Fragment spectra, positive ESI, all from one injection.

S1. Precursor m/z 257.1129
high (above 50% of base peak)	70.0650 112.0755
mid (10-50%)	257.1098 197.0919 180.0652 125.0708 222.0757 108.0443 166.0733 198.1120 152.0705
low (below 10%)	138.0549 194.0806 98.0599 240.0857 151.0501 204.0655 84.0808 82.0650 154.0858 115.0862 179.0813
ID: Composition C11H17N2O5+; not identified further. Likely class: Carboxylic acids and derivatives. Confidence 0.98. Retention 76 s.

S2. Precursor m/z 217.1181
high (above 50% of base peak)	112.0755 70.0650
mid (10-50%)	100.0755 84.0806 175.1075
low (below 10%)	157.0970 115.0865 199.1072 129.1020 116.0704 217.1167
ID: 2,5-Bis(acetylamino)pentanoic acid, C9H16N2O4, [M+H]+, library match (level 2). SMILES CC(=O)NCCCC(NC(C)=O)C(=O)O. Compound class: Organic acids and derivatives / Carboxylic acids and derivatives. Retention 77 s.

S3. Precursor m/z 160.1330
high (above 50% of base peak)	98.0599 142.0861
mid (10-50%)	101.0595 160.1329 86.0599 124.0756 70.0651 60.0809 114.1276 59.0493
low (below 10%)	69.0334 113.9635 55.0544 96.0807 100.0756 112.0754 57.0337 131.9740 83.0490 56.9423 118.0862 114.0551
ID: Composition C8H18NO2+; not identified further. Likely class: Carboxylic acids and derivatives. Confidence 1.00. Retention 73 s.

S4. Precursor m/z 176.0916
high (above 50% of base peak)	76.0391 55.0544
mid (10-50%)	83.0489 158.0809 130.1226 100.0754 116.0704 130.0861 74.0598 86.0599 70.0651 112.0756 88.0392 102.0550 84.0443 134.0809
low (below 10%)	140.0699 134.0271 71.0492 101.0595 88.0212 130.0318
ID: Likely formula C7H13NO4 ([M+H]+, ion C7H14NO4+). Likely class: Carboxylic acids and derivatives. Confidence 0.98. Retention 79 s.

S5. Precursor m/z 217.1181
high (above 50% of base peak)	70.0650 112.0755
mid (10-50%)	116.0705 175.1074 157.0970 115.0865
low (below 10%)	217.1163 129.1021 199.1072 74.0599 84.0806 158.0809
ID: [M+H]+ of 2,5-Bis(acetylamino)pentanoic acid (C9H16N2O4); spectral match. C(C)(=O)NC(CCCNC(C)=O)C(=O)O A positional isomer or stereoisomer could give the same spectrum. Retention 69 s.

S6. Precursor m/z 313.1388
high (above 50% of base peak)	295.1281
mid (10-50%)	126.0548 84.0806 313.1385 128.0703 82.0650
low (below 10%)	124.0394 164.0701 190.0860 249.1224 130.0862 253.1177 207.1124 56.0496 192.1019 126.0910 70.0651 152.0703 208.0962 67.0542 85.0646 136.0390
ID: Likely formula C14H20N2O6 ([M+H]+, ion C14H21N2O6+). Confidence 0.92. Retention 73 s.

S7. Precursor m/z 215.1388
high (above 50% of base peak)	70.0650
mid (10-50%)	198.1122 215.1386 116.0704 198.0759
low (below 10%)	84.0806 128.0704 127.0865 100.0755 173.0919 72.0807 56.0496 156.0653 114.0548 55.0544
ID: Likely formula C10H18N2O3 ([M+H]+, ion C10H19N2O3+). Confidence 0.98. Retention 74 s.
Structure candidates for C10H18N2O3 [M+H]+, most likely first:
19% 1-(5-aminopentanoyl)pyrrolidine-2-carboxylic acid, NCCCCC(=O)N1CCCC1C(=O)O (in silico)
81% not listed

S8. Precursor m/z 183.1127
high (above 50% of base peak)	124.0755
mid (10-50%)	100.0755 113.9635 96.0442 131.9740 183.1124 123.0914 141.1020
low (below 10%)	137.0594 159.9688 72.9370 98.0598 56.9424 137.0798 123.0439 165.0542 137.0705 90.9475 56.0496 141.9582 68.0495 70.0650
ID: Composition C9H15N2O2+; not identified further. Confidence 0.97. Retention 79 s.
Structure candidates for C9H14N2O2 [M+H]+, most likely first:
9% CC(=O)NCCCN1CC=CC1=O (in silico)
4% CC#CC(=O)NCCCNC(C)=O (in silico)
87% not listed

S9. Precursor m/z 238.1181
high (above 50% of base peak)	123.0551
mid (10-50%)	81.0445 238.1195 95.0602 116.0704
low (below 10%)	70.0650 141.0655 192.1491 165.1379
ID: Likely formula C11H15N3O3 ([M+H]+, ion C11H16N3O3+). Confidence 0.99. Retention 75 s.
Structure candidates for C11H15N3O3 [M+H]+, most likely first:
21% O=C(O)C1CCCN1C(=O)CCc1c[nH]cn1 (in silico)
79% not listed

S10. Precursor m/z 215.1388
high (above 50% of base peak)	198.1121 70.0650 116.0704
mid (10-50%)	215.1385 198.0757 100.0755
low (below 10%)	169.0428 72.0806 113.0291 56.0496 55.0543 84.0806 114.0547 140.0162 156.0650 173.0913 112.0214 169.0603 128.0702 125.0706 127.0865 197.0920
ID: Likely formula C10H18N2O3 ([M+H]+, ion C10H19N2O3+). Likely class: Carboxylic acids and derivatives. Confidence 0.99. Retention 78 s.
Structure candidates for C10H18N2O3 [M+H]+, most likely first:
19% 1-(5-aminopentanoyl)pyrrolidine-2-carboxylic acid, NCCCCC(=O)N1CCCC1C(=O)O (in silico)
81% not listed

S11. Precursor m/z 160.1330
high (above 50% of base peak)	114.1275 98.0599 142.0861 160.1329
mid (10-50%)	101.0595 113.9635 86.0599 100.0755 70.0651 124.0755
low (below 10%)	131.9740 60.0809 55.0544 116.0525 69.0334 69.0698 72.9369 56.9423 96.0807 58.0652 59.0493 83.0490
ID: Composition C8H18NO2+; not identified further. Likely class: Carboxylic acids and derivatives. Confidence 1.00. Retention 77 s.

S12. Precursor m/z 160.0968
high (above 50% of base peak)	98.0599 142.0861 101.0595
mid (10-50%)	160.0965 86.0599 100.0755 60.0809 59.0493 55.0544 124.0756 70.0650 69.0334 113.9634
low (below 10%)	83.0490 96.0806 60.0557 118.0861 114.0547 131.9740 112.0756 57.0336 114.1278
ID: Likely formula C7H13NO3 ([M+H]+, ion C7H14NO3+). Confidence 0.95. Retention 71 s.
Structure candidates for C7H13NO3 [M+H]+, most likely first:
29% C2:0 N-Acyl 5-aminovaleric acid, CC(=O)NCCCCC(=O)O
3% 1-(2,3-dihydroxypropyl)pyrrolidin-2-one, O=C1CCCN1CC(O)CO (in silico)
68% not listed

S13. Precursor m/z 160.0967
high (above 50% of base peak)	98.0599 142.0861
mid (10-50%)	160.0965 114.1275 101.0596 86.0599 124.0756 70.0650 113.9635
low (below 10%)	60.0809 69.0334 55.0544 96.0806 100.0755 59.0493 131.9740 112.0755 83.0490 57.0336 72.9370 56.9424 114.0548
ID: Composition C7H14NO3+; not identified further. Confidence 1.00. Retention 75 s.

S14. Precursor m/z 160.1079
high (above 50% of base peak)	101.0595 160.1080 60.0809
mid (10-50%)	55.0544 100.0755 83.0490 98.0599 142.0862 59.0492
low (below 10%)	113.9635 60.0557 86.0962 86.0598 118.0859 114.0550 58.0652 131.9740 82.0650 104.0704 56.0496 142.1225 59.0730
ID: Likely formula C6H13N3O2 ([M+H]+, ion C6H14N3O2+). Confidence 0.98. Retention 68 s.
Structure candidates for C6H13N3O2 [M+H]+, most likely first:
38% delta-guanidinovaleric acid, N=C(N)NCCCCC(=O)O
62% not listed

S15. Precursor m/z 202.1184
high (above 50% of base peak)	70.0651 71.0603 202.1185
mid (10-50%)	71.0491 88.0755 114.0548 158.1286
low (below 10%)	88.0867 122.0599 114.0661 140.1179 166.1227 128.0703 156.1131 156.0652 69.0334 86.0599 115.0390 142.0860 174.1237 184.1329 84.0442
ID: Tentative: 2-Oxo-5-(3,3-dimethylguanidine-1-yl)pentanoic acid (C8H15N3O3, [M+H]+), CN(C)C(=N)NCCCC(=O)C(=O)O, or a close isomer. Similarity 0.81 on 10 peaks. Retention 69 s.

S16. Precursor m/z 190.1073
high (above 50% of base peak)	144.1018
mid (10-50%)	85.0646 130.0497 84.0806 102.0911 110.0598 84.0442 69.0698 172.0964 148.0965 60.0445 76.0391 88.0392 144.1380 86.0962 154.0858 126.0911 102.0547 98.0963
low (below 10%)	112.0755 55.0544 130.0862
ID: Composition C8H16NO4+; not identified further. Likely class: Carboxylic acids and derivatives. Confidence 1.00. Retention 80 s.

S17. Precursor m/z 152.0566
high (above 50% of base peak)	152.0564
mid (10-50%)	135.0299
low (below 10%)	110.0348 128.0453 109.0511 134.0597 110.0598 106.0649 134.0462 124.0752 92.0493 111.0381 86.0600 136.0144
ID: C5H5N5O, seen as [M+H]+. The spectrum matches guanine, Nc1nc(=O)c2[nH]cnc2[nH]1 (MSI level 2). Class: Organoheterocyclic compounds > Imidazopyrimidines. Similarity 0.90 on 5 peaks. Retention 69 s.

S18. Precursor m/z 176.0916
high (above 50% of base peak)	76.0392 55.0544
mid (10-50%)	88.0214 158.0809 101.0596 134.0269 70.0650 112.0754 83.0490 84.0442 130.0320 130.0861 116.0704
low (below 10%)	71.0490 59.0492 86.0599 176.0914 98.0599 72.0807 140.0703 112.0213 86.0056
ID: Likely formula C7H13NO4 ([M+H]+, ion C7H14NO4+). Likely class: Carboxylic acids and derivatives. Confidence 0.98. Retention 71 s.

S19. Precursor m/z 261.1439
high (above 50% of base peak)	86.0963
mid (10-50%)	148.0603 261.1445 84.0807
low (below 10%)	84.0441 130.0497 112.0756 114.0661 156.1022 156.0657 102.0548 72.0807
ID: Level 3: C11H20N2O5 | [M+H]+ | Leu-Glu or isomer | CC(C)CC(N)C(=O)NC(CCC(=O)O)C(=O)O. Compound class: Organic acids and derivatives / Carboxylic acids and derivatives. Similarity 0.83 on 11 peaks. Retention 76 s.

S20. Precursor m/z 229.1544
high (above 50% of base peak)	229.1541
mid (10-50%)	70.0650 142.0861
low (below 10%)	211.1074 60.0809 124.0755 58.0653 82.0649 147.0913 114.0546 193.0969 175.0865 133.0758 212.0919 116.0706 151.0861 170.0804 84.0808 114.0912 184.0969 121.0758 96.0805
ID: Composition C11H21N2O3+; not identified further. Likely class: Carboxylic acids and derivatives. Confidence 1.00. Retention 75 s.
Structure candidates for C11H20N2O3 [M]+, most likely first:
30% Tmap, CC(C(=O)N1CCCC1C(=O)[O-])[N+](C)(C)C
70% not listed

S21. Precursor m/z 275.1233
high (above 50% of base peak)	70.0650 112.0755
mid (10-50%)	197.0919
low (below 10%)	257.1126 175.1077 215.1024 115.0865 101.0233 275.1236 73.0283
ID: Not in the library, but it fragments like 2,5-Bis(acetylamino)pentanoic acid (CC(=O)NCCCC(NC(C)=O)C(=O)O) offset by +58.0055 = +C2H2O2. Likely C11H18N2O6, observed as [M+H]+. The scaffold is a hypothesis. Retention 76 s.

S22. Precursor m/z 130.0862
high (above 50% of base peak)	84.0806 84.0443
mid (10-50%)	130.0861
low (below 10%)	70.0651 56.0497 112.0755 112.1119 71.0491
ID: Composition C6H12NO2+; not identified further. Likely class: Carboxylic acids and derivatives. Confidence 1.00. Retention 69 s.

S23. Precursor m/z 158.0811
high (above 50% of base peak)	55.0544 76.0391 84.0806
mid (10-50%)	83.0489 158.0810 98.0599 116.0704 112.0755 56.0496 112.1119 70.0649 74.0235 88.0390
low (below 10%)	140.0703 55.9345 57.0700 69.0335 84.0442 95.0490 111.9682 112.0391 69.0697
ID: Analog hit: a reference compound | CCC=CC(=O)NC(C)C(=O)O | [M+H]+ | delta -14.0157 | -CH2. Likely C7H11NO3, observed as [M+H]+. The formula is firmer than the structure. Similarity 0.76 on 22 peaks. Retention 80 s.

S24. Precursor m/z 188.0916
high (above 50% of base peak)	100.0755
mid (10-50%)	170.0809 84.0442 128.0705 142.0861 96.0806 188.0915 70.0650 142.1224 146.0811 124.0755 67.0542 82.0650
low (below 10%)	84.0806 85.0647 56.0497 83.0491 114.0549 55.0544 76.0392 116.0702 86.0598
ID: Likely formula C8H13NO4 ([M+H]+, ion C8H14NO4+). Confidence 0.82. Retention 76 s.

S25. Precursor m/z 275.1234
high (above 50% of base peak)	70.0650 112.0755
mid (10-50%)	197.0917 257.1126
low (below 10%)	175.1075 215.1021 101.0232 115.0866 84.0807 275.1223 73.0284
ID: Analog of 2,5-Bis(acetylamino)pentanoic acid (CC(=O)NCCCC(NC(C)=O)C(=O)O); mass difference +58.0055, +C2H2O2. Likely C11H18N2O6, observed as [M+H]+. Treat the relationship as a lead only. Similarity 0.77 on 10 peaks. Retention 80 s.

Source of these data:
Organism: Mus musculus
Mass spectrometer: Q Exactive
Preparation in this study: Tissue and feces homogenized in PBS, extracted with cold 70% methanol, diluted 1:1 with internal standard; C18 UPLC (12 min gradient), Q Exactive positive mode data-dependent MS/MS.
Extract: 70% methanol
Material: feces
Genotype: wild type
Title: BAAT knockout mouse metabolome
